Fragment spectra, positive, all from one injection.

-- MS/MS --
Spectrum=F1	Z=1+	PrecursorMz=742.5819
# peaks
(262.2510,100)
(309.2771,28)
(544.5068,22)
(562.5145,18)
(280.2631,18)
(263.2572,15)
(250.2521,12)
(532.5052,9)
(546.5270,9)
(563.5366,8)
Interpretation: Ion C42H80NO9+, likely [M+H]+ of C42H79NO9; structure open. Likely class: Sphingolipids. Retention time: 10.9 min.
Fragment ions: 563.5366 = C37H71O3+; 544.5068 = C36H66NO2+; 532.5052 = C35H66NO2+; 309.2771 = C20H37O2+; 280.2631 = C18H34NO+; 262.2510 = C18H32N+; 250.2521 = C17H32N+

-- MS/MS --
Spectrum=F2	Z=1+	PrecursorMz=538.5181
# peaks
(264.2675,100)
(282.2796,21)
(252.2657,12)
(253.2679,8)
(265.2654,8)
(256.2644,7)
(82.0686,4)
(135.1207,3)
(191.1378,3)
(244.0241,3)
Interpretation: ceramide; Cer 18:1;O2/16:0; C34H67NO3; [M+H]+. Double-bond positions are not determined. Retention time: 12.4 min.
Fragment ions: 282.2796 = C18H36NO+; 264.2675 = C18H34N+

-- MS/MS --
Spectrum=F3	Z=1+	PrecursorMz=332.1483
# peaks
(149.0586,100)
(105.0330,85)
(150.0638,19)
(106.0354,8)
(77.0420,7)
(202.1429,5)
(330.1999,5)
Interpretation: C18H18O5, seen as [M+NH4]+; assigned to Diethylene glycol dibenzoate, O=C(OCCOCCOC(=O)c1ccccc1)c1ccccc1. Likely class: Benzene and substituted derivatives. Retention time: 12.8 min.
Chance of each structure for C18H18O5 [M+NH4]+: Diethylene glycol dibenzoate, O=C(OCCOCCOC(=O)c1ccccc1)c1ccccc1 (95%); not listed (5%)
Fragment ions: 149.0586 = C9H9O2+; 105.0330 = C7H5O+ benzoyl

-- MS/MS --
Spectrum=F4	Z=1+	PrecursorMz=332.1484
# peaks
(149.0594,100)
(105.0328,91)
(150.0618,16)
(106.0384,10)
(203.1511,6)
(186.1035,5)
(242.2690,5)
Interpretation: C18H18O5, seen as [M+NH4]+; assigned to Diethylene glycol dibenzoate, O=C(OCCOCCOC(=O)c1ccccc1)c1ccccc1. Likely class: Benzene and substituted derivatives. Retention time: 13.0 min.
Chance of each structure for C18H18O5 [M+NH4]+: Diethylene glycol dibenzoate, O=C(OCCOCCOC(=O)c1ccccc1)c1ccccc1 (95%); not listed (5%)
Fragment ions: 149.0594 = C9H9O2+; 105.0328 = C7H5O+ benzoyl

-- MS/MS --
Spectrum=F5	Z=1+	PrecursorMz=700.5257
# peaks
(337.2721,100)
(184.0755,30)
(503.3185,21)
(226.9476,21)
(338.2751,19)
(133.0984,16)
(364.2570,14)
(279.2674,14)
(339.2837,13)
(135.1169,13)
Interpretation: The ion is C39H75NO7P+. Likely class: Glycerophospholipids. Retention time: 13.2 min.
Fragment ions: 337.2721 = C21H37O3+; 279.2674 = C19H35O+; 184.0755 = C12H10NO+; 135.1169 = C10H15+

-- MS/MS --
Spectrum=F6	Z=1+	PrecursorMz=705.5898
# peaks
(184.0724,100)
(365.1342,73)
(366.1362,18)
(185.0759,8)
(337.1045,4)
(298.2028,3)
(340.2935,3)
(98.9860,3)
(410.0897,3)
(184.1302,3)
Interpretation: [M+H]+ of SM 34:0;O2, C39H81N2O6P (rule-based lipid annotation). Sum composition; the individual chains are not resolved. Retention time: 13.3 min.
Fragment ions: 184.0724 = C5H15NO4P+

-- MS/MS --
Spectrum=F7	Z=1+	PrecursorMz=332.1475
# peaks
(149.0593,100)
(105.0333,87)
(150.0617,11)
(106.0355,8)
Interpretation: C18H18O5, seen as [M+NH4]+; assigned to Diethylene glycol dibenzoate, O=C(OCCOCCOC(=O)c1ccccc1)c1ccccc1. Likely class: Benzene and substituted derivatives. Retention time: 13.9 min.
Chance of each structure for C18H18O5 [M+NH4]+: Diethylene glycol dibenzoate, O=C(OCCOCCOC(=O)c1ccccc1)c1ccccc1 (96%); not listed (4%)
Fragment ions: 149.0593 = C9H9O2+; 105.0333 = C7H5O+ benzoyl

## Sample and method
Organism: Homo sapiens
Acquired on: maXis
Study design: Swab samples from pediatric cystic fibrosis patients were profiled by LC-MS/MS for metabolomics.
Method: maXis LC-MS/MS
Clinical group: pediatric cystic fibrosis
Project: Pediatric CF samples
Tags: Cystic fibrosis, pediatric
